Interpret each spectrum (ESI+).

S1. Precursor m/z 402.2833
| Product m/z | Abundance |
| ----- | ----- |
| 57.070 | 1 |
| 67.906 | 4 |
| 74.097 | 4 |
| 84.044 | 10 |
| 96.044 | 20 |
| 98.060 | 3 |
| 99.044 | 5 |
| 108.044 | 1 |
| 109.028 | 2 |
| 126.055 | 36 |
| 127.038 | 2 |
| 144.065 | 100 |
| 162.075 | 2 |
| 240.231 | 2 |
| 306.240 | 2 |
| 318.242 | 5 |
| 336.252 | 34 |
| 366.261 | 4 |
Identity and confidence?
Composition C21H40NO6+; not identified further. Retention time: 905 s.
Assigned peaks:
- 336.252 = C20H34NO3+ loss of CH6O3
- 318.242 = C20H32NO2+ loss of CH8O4
- 144.065 = C6H10NO3+
- 126.055 = C6H8NO2+
- 99.044 = C5H7O2+
- 96.044 = C5H6NO+
- 84.044 = C4H6NO+
- 74.097 = C4H12N+

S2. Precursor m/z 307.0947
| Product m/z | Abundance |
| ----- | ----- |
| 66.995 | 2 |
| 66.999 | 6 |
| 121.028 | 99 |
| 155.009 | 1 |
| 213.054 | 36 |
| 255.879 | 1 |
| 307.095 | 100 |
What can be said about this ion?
C19H15O4+; most likely C19H14O4 as [M+H]+. No structure assigned. Class: Benzene and substituted derivatives. Retention time: 939 s.
Assigned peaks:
- 307.095 = C19H15O4+ precursor
- 213.054 = C13H9O3+ loss of C6H6O
- 121.028 = C7H5O2+
Ranked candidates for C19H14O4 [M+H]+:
- O=C(c1ccc(O)cc1)c1ccc(O)cc1-c1ccc(O)cc1, p=0.15
- [4-(4-hydroxyphenoxy)phenyl]-(4-hydroxyphenyl)methanone, O=C(c1ccc(O)cc1)c1ccc(Oc2ccc(O)cc2)cc1, p=0.04
- not listed, p=0.81

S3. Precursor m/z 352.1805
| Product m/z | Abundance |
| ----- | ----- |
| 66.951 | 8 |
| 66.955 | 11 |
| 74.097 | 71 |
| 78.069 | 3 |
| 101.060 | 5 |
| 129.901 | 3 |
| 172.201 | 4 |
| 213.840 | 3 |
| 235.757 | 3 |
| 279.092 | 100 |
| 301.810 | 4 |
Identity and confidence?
Unknown. Retention time: 939 s.

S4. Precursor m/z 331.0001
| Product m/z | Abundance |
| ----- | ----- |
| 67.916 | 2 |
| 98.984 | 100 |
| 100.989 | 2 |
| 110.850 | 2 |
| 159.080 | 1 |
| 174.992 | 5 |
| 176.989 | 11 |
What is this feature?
Not annotated. Retention time: 945 s.

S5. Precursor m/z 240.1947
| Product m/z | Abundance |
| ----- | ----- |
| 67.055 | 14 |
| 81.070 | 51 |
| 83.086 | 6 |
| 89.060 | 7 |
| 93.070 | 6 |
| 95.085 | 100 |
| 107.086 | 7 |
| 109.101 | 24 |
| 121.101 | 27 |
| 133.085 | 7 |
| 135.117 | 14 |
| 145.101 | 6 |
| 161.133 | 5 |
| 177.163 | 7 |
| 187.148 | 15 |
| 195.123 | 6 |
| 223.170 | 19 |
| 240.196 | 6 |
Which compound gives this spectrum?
Composition C14H26NO2+; not identified further. Retention time: 953 s.
Assigned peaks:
- 240.196 = C14H26NO2+ precursor
- 223.170 = C14H23O2+ loss of NH3
- 187.148 = C14H19+ loss of 2 H2O + NH3
- 177.163 = C13H21+ loss of CH5NO2
- 161.133 = C12H17+ loss of C2H9NO2
- 145.101 = C11H13+ loss of C3H13NO2
- 135.117 = C10H15+
- 121.101 = C9H13+
- 109.101 = C8H13+
- 107.086 = C8H11+
- 95.085 = C7H11+
- 93.070 = C7H9+
- 83.086 = C6H11+
- 81.070 = C6H9+
- 67.055 = C5H7+

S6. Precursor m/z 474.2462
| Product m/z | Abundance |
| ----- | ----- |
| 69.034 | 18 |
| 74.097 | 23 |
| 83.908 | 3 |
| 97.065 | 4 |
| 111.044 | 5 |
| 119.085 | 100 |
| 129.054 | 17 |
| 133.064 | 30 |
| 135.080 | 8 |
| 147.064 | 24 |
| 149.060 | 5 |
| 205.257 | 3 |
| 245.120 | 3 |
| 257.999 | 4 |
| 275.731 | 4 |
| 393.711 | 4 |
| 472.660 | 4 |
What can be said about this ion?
Formula C25H33N5O3 ([M+Na]+), rings plus double bonds: 12. No structure assigned. Retention time: 974 s.
Assigned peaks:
- 149.060 = C9H9O2+
- 147.064 = C5H8N4Na+
- 135.080 = C9H11O+
- 133.064 = C9H9O+
- 129.054 = C6H9O3+
- 119.085 = C9H11+
- 111.044 = C6H7O2+
- 74.097 = C4H12N+
- 69.034 = C4H5O+

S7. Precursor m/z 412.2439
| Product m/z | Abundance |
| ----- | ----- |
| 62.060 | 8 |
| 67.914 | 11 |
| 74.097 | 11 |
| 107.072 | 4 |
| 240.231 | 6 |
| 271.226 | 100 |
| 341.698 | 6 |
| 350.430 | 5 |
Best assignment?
Level 3: LPE 13:0 | C18H38NO7P | [M+H]+. Branching and the place of the chain on the backbone are not determined. Retention time: 999 s.
Assigned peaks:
- 271.226 = C16H31O3+
- 74.097 = C4H12N+
- 62.060 = C2H8NO+

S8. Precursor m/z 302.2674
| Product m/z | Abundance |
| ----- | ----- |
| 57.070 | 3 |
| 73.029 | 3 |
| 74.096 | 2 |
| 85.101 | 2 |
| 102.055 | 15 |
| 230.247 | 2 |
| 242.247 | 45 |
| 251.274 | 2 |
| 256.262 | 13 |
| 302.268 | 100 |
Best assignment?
C17H36NO3+; most likely C17H35NO3 as [M+H]+. No structure assigned. Retention time: 1001 s.
Assigned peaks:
- 302.268 = C17H36NO3+ precursor
- 256.262 = C16H34NO+ loss of CH2O2
- 242.247 = C15H32NO+ loss of C2H4O2
- 230.247 = C14H32NO+ loss of C3H4O2
- 102.055 = C4H8NO2+
- 85.101 = C6H13+
- 74.096 = C4H12N+
- 73.029 = C3H5O2+
- 57.070 = C4H9+
Ranked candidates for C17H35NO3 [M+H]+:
- CCCCCCCCCCCCCNC(C(=O)O)C(C)O, p=0.34
- 3-hydroxy-2-(tetradecylamino)propanoic acid, CCCCCCCCCCCCCCNC(CO)C(=O)O, p=0.04
- O=C(O)CCNCCCCCCCCCCCCCCO (in silico), p=0.03
- not listed, p=0.59

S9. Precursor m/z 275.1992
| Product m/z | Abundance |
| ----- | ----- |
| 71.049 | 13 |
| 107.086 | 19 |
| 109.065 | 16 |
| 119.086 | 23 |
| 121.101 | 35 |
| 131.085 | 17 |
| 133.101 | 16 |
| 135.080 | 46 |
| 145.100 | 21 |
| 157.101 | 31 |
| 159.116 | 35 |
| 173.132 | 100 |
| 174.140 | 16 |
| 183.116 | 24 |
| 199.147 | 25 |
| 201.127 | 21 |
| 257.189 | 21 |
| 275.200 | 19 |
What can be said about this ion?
Composition C18H27O2+; not identified further. Class: Prenol lipids. Retention time: 1011 s.
Assigned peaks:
- 275.200 = C18H27O2+ precursor
- 257.189 = C18H25O+ loss of H2O
- 201.127 = C14H17O+ loss of C4H10O
- 199.147 = C15H19+ loss of C3H8O2
- 174.140 = C13H18+•
- 173.132 = C13H17+
- 159.116 = C12H15+
- 157.101 = C12H13+
- 145.100 = C11H13+
- 135.080 = C9H11O+
- 133.101 = C10H13+
- 131.085 = C10H11+
- 121.101 = C9H13+
- 119.086 = C9H11+
- 109.065 = C7H9O+
- 107.086 = C8H11+
- 71.049 = C4H7O+

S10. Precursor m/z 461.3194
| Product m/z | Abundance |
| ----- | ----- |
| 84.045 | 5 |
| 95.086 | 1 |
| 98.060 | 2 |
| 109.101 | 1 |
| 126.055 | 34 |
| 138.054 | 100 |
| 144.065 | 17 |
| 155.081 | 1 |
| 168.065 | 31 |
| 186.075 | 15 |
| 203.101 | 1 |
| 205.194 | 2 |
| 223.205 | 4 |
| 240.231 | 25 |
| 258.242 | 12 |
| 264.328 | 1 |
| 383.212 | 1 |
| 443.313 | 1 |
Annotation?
C23H45N2O7+; most likely C23H44N2O7 as [M+H]+. No structure assigned. Retention time: 1013 s.
Assigned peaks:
- 258.242 = C15H32NO2+
- 240.231 = C15H30NO+
- 223.205 = C15H27O+
- 186.075 = C8H12NO4+
- 168.065 = C8H10NO3+
- 144.065 = C6H10NO3+
- 138.054 = C7H8NO2+
- 126.055 = C6H8NO2+
- 84.045 = C4H6NO+

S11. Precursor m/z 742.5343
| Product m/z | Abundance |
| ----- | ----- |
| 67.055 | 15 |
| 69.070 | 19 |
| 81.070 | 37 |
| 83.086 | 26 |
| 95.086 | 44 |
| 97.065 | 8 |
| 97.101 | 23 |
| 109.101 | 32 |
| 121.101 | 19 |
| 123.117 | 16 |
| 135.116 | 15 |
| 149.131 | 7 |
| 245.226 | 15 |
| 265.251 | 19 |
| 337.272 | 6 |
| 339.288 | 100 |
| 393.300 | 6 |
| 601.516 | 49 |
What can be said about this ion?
Level 3: PE 36:3 | C41H76NO8P | [M+H]+. Retention time: 1022 s.
Assigned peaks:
- 393.300 = C24H41O4+
- 339.288 = C21H39O3+
- 337.272 = C21H37O3+
- 245.226 = C18H29+
- 149.131 = C11H17+
- 135.116 = C10H15+
- 123.117 = C9H15+
- 121.101 = C9H13+
- 109.101 = C8H13+
- 97.101 = C7H13+
- 97.065 = C6H9O+
- 95.086 = C7H11+
- 83.086 = C6H11+
- 81.070 = C6H9+
- 69.070 = C5H9+
- 67.055 = C5H7+

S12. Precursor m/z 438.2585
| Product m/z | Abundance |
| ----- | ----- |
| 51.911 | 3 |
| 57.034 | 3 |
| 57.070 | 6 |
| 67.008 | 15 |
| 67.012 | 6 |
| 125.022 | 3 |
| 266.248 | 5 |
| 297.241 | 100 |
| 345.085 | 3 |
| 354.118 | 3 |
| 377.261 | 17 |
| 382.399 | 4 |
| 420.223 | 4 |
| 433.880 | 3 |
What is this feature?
lysophosphatidylethanolamine; LPE 15:1; C20H40NO7P; [M+H]+. Retention time: 1035 s.
Assigned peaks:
- 297.241 = C18H33O3+
- 266.248 = C17H32NO+
- 57.070 = C4H9+

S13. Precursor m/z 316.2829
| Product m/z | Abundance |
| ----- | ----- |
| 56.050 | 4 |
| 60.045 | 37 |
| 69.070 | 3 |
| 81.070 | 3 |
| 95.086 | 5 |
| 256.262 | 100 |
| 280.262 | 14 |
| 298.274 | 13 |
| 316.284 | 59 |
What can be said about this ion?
C18H38NO3+; most likely C18H37NO3 as [M+H]+. No structure assigned. Retention time: 1041 s.
Assigned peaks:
- 316.284 = C18H38NO3+ precursor
- 298.274 = C18H36NO2+ loss of H2O
- 280.262 = C18H34NO+ loss of 2 H2O
- 256.262 = C16H34NO+ loss of C2H4O2
- 95.086 = C7H11+
- 60.045 = C2H6NO+

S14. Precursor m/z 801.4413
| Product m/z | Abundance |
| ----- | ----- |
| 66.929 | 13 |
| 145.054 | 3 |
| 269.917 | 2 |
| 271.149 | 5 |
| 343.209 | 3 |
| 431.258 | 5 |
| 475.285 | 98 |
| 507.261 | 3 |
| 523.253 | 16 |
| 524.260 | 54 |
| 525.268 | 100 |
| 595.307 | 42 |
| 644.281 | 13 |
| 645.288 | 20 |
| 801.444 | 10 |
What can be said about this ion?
Unassigned. Retention time: 1042 s.

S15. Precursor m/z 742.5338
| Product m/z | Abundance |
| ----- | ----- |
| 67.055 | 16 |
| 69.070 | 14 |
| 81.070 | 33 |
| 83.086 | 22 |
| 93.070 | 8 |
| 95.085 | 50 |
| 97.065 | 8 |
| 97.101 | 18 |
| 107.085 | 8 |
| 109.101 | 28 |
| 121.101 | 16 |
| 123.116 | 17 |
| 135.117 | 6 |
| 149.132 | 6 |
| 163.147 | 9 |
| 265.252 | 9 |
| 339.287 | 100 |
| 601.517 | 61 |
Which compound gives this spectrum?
Level 3: PE 36:3 | C41H76NO8P | [M+H]+. Only the total of carbons and double bonds is known. Retention time: 1044 s.
Assigned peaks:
- 601.517 = C39H69O4+
- 265.252 = C18H33O+
- 163.147 = C12H19+
- 149.132 = C11H17+
- 135.117 = C10H15+
- 123.116 = C9H15+
- 121.101 = C9H13+
- 109.101 = C8H13+
- 107.085 = C8H11+
- 97.101 = C7H13+
- 97.065 = C6H9O+
- 95.085 = C7H11+
- 93.070 = C7H9+
- 83.086 = C6H11+
- 81.070 = C6H9+
- 69.070 = C5H9+
- 67.055 = C5H7+

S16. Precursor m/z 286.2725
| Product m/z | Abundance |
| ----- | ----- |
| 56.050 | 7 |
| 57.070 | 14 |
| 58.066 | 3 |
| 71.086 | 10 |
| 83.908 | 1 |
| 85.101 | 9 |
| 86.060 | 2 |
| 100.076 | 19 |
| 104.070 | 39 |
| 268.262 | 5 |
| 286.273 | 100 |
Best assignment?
C17H36NO2+; most likely C17H35NO2 as [M+H]+. No structure assigned. Retention time: 1048 s.
Assigned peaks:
- 286.273 = C17H36NO2+ precursor
- 104.070 = C4H10NO2+
- 100.076 = C5H10NO+
- 86.060 = C4H8NO+
- 85.101 = C6H13+
- 71.086 = C5H11+
- 58.066 = C3H8N+
- 57.070 = C4H9+
- 56.050 = C3H6N+
Ranked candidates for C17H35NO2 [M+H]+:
- 4-oxido-4-tridecylmorpholin-4-ium, CCCCCCCCCCCCC[N+]1([O-])CCOCC1, p=0.10
- not listed, p=0.90

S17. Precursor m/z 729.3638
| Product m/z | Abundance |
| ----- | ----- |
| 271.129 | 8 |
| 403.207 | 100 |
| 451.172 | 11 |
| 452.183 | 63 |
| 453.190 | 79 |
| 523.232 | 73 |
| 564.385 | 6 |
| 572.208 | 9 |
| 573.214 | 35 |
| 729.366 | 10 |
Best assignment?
Not annotated. Retention time: 1051 s.

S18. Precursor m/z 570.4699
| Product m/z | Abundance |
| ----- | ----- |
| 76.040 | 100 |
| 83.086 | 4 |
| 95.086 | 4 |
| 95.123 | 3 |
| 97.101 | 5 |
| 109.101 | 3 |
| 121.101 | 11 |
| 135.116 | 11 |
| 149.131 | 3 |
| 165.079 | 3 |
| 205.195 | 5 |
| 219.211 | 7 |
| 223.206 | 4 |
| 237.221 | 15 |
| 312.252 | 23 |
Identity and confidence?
Composition C33H64NO6+; not identified further. Retention time: 1055 s.
Assigned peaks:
- 312.252 = C18H34NO3+
- 237.221 = C16H29O+
- 219.211 = C16H27+
- 205.195 = C15H25+
- 135.116 = C10H15+
- 121.101 = C9H13+
- 97.101 = C7H13+
- 95.086 = C7H11+
- 83.086 = C6H11+
- 76.040 = C2H6NO2+

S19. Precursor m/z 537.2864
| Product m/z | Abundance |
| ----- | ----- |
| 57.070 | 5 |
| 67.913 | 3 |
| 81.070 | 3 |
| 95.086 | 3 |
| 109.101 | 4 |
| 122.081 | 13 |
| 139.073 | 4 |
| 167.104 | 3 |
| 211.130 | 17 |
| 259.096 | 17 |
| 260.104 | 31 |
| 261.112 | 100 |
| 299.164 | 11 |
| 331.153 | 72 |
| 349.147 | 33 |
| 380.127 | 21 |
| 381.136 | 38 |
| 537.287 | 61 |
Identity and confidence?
Not annotated. Retention time: 1066 s.

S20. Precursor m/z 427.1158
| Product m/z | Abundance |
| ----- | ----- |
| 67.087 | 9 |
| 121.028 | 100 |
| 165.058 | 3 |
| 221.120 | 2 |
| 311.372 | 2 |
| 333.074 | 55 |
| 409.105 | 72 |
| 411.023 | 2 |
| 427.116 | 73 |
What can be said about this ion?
Best ion formula, uncertain: C26H19O6+. Retention time: 1082 s.
Assigned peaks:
- 427.116 = C26H19O6+ precursor
- 409.105 = C26H17O5+ loss of H2O
- 333.074 = C20H13O5+ loss of C6H6O
- 121.028 = C7H5O2+

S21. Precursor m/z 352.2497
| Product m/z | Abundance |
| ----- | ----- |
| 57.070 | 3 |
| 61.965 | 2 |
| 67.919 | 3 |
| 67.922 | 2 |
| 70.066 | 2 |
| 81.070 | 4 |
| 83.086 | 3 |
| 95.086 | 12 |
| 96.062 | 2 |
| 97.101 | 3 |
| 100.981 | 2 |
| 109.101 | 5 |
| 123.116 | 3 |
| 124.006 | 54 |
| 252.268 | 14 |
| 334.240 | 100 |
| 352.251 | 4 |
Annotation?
C17H38NO4S+; most likely C17H37NO4S as [M+H]+. No structure assigned. Class: Organic sulfonic acids and derivatives. Retention time: 1082 s.
Assigned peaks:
- 352.251 = C17H38NO4S+ precursor
- 334.240 = C17H36NO3S+ loss of H2O
- 252.268 = C17H34N+ loss of H4O4S
- 124.006 = C2H6NO3S+
- 109.101 = C8H13+
- 95.086 = C7H11+
Ranked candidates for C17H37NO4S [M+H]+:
- Capnine, CC(C)CCCCCCCCCCCC(O)C(N)CS(=O)(=O)O, p=0.30
- CCCCCCCCCCCCCCC(O)C(N)CS(=O)(=O)O (in silico), p=0.08
- not listed, p=0.62

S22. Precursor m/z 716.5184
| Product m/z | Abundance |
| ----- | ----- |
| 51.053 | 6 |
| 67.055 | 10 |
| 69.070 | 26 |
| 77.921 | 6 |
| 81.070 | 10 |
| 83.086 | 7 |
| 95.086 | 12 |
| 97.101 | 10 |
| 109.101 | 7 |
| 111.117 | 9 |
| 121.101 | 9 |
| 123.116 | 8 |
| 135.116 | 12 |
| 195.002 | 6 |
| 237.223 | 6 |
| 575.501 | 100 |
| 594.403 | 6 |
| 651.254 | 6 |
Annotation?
Fragments are those of a phosphatidylethanolamine. Mass fits PE 34:2, C39H74NO8P, as [M+H]+. Retention time: 1085 s.
Assigned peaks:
- 575.501 = C37H67O4+
- 135.116 = C10H15+
- 123.116 = C9H15+
- 121.101 = C9H13+
- 111.117 = C8H15+
- 109.101 = C8H13+
- 97.101 = C7H13+
- 95.086 = C7H11+
- 83.086 = C6H11+
- 81.070 = C6H9+
- 69.070 = C5H9+
- 67.055 = C5H7+

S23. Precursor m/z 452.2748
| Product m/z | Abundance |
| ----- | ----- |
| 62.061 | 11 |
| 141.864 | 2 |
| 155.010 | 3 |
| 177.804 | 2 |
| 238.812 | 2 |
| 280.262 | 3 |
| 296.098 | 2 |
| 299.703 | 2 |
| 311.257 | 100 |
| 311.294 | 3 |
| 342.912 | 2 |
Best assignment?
Lipid: LPE 16:1 (C21H42NO7P, [M+H]+). Retention time: 1087 s.
Assigned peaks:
- 311.257 = C19H35O3+
- 62.061 = C2H8NO+

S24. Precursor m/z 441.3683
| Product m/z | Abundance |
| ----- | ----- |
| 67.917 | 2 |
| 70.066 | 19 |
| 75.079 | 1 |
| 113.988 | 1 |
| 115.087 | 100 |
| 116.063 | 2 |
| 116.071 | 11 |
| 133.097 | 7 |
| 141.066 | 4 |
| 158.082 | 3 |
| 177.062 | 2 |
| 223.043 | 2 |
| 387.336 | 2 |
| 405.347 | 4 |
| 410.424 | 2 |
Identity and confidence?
C25H49N2O4+; most likely C25H48N2O4 as [M+H]+. No structure assigned. Retention time: 1149 s.
Assigned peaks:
- 133.097 = C5H13N2O2+
- 116.071 = C5H10NO2+
- 115.087 = C5H11N2O+
- 70.066 = C4H8N+

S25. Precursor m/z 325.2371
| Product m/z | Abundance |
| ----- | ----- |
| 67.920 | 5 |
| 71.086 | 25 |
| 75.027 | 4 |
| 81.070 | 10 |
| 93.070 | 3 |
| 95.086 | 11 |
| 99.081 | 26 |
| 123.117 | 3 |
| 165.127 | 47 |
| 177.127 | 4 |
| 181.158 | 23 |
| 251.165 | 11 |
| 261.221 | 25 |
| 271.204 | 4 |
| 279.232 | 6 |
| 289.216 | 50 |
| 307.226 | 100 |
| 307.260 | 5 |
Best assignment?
C19H33O4+; most likely C19H32O4 as [M+H]+. No structure assigned. Retention time: 1166 s.
Assigned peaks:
- 307.226 = C19H31O3+ loss of H2O
- 289.216 = C19H29O2+ loss of 2 H2O
- 279.232 = C18H31O2+ loss of CH2O2
- 261.221 = C18H29O+ loss of CH2O2 + H2O
- 251.165 = C15H23O3+ loss of C4H10O
- 181.158 = C12H21O+
- 165.127 = C11H17O+
- 99.081 = C6H11O+
- 95.086 = C7H11+
- 81.070 = C6H9+
- 71.086 = C5H11+

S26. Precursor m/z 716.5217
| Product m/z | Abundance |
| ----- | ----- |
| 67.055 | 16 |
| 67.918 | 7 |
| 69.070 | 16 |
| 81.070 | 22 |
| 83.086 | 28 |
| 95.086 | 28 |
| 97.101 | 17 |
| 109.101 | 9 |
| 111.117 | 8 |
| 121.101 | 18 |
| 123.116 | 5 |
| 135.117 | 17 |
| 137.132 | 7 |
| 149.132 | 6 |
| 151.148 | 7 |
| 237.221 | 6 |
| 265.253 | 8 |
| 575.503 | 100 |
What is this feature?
Lipid: PE 34:2 (C39H74NO8P, [M+H]+). Only the total of carbons and double bonds is known. Retention time: 1167 s.
Assigned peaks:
- 575.503 = C37H67O4+
- 265.253 = C18H33O+
- 237.221 = C16H29O+
- 151.148 = C11H19+
- 149.132 = C11H17+
- 137.132 = C10H17+
- 135.117 = C10H15+
- 123.116 = C9H15+
- 121.101 = C9H13+
- 111.117 = C8H15+
- 109.101 = C8H13+
- 97.101 = C7H13+
- 95.086 = C7H11+
- 83.086 = C6H11+
- 81.070 = C6H9+
- 69.070 = C5H9+
- 67.055 = C5H7+

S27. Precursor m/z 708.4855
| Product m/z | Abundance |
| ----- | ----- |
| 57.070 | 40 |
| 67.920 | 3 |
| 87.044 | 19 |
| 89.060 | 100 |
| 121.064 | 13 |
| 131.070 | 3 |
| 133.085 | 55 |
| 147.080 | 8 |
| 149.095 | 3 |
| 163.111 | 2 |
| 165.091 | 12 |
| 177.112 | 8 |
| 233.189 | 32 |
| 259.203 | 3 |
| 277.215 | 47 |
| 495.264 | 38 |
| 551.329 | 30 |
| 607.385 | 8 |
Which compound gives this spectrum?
Composition C36H70NO12+; not identified further. Retention time: 1193 s.
Assigned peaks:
- 277.215 = C18H29O2+
- 233.189 = C16H25O+
- 177.112 = C8H17O4+
- 165.091 = C10H13O2+
- 147.080 = C10H11O+
- 133.085 = C6H13O3+
- 121.064 = C8H9O+
- 89.060 = C4H9O2+
- 87.044 = C4H7O2+
- 57.070 = C4H9+

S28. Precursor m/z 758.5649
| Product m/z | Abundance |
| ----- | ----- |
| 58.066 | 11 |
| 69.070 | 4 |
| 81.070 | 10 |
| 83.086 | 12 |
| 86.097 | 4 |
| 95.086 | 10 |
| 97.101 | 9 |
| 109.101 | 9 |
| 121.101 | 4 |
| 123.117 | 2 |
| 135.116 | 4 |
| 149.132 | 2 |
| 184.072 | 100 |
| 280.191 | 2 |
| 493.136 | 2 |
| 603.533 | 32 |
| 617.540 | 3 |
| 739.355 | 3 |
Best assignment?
[M+H]+ of PC 34:2, C42H80NO8P (rule-based lipid annotation). Only the total of carbons and double bonds is known. Retention time: 1201 s.
Assigned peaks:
- 603.533 = C39H71O4+
- 184.072 = C5H15NO4P+
- 135.116 = C10H15+
- 121.101 = C9H13+
- 109.101 = C8H13+
- 97.101 = C7H13+
- 95.086 = C7H11+
- 83.086 = C6H11+
- 81.070 = C6H9+
- 58.066 = C3H8N+

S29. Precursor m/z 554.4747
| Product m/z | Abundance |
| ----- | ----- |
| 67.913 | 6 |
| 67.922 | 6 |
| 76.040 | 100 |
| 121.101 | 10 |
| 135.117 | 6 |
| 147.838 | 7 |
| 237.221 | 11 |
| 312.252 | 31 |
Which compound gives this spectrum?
Composition C33H64NO5+; not identified further. Class: Carboxylic acids and derivatives. Retention time: 1205 s.
Assigned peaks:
- 312.252 = C18H34NO3+
- 237.221 = C16H29O+
- 135.117 = C10H15+
- 121.101 = C9H13+
- 76.040 = C2H6NO2+

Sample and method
Organism: Vibrio lentus
Instrument: Q Exactive Plus
Preparation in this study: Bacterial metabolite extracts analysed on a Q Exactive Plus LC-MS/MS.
Material: bacterial metabolite extract
Setting: Wadden Sea isolate
Dataset: microbeMASST submission MPI Bremen
